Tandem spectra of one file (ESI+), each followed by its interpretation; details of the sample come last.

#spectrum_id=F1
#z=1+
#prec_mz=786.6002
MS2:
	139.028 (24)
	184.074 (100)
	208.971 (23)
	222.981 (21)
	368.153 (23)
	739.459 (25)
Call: Lipid: PC 36:2 (C44H84NO8P, [M+H]+). RT 22.8 min. Energy setting: 23.
Peaks: 184.074: C5H15NO4P+; 208.971: C4H4NO7P+•

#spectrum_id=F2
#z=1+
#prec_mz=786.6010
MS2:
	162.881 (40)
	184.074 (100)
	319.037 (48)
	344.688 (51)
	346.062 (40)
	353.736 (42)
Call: [M+H]+ of PC 36:2, C44H84NO8P (rule-based lipid annotation). RT 23.0 min. Energy setting: 23.
Peaks: 184.074: C5H15NO4P+

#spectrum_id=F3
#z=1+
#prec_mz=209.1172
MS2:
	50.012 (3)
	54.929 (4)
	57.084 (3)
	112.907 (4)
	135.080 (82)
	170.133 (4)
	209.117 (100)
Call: The ion is C12H17O3+. Estimated probability 0.96. RT 23.1 min. Energy setting: 23.
Peaks: 135.080: C9H11O+ (loss of C3H6O2); 209.117: C12H17O3+ precursor

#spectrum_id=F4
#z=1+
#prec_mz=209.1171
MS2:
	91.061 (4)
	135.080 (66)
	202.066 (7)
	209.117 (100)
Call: The ion is C12H17O3+. Estimated probability 0.99. RT 23.5 min. Energy setting: 23.
Peaks: 135.080: C9H11O+ (loss of C3H6O2); 209.117: C12H17O3+ precursor

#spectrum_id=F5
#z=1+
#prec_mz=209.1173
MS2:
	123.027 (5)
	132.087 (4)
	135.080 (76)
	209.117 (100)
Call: The ion is C12H17O3+. Estimated probability 0.96. RT 24.2 min. Energy setting: 23.
Peaks: 135.080: C9H11O+ (loss of C3H6O2); 209.117: C12H17O3+ precursor
Ranked candidates for C12H16O3 [M+H]+: 0.12 ethyl 2-(4-methoxyphenyl)propanoate, CCOC(=O)C(C)c1ccc(OC)cc1; 0.88 something else

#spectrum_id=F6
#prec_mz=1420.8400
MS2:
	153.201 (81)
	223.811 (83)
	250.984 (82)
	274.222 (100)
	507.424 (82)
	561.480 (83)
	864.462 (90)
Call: No confident match or formula. RT 24.3 min. Energy setting: 23.

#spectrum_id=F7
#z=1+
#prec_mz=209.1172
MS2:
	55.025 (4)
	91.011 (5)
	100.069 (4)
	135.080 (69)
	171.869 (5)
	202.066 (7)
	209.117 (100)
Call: The ion is C12H17O3+. Estimated probability 0.94. RT 24.7 min. Energy setting: 23.
Peaks: 135.080: C9H11O+ (loss of C3H6O2); 209.117: C12H17O3+ precursor

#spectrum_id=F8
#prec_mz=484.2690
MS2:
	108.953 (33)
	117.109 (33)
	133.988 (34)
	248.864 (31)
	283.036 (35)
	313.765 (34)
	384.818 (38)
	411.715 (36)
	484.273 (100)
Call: Not annotated. RT 24.9 min. Energy setting: 23.

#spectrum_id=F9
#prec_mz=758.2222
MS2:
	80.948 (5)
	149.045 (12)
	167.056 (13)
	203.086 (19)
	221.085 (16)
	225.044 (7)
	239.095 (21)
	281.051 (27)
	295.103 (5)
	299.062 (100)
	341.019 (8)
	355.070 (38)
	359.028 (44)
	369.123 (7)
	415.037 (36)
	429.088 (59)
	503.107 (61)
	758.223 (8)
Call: No annotation. RT 24.9 min. Energy setting: 23.

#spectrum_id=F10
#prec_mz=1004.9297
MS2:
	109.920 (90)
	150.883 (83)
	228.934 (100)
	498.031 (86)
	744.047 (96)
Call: Unassigned. RT 25.0 min. Energy setting: 23.

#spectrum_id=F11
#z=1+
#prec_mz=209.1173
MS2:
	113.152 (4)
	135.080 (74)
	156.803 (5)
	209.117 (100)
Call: The ion is C12H17O3+. Estimated probability 0.99. RT 25.1 min. Energy setting: 23.
Peaks: 135.080: C9H11O+ (loss of C3H6O2); 209.117: C12H17O3+ precursor

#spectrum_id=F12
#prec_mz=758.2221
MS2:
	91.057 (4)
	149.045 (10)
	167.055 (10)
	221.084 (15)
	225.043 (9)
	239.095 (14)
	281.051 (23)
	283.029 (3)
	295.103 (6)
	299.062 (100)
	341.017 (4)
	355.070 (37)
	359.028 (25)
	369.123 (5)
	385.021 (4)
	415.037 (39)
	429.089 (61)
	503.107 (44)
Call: Not annotated. RT 25.3 min. Energy setting: 23.

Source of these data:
Organism or sample type: Homo sapiens
MS platform: Thermo Orbitrap Exploris 240
Strain: HFF-hTERT fibroblasts
Time: 48 hours post infection
Material: cultured fibroblast cells
Treatment: HCMV infection (TB40/E-GFP)
This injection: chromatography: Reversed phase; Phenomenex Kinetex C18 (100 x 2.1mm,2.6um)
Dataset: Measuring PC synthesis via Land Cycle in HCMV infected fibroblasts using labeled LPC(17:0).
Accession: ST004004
